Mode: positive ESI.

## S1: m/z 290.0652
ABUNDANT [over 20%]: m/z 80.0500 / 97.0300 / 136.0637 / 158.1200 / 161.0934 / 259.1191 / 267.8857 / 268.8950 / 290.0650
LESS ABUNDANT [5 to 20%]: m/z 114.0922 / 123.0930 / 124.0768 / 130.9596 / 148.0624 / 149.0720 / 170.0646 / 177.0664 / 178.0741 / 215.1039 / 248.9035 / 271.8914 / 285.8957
Not annotated. It comes off at 0.9 min.

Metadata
Organism or sample type: Homo sapiens
Mass spectrometer: Q Exactive
Study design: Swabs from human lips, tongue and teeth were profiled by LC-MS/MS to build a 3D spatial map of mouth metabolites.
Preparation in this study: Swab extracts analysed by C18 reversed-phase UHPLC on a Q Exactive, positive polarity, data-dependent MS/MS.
Method: C18 RP-UHPLC, Q Exactive, positive mode
Material: mouth swab
Project: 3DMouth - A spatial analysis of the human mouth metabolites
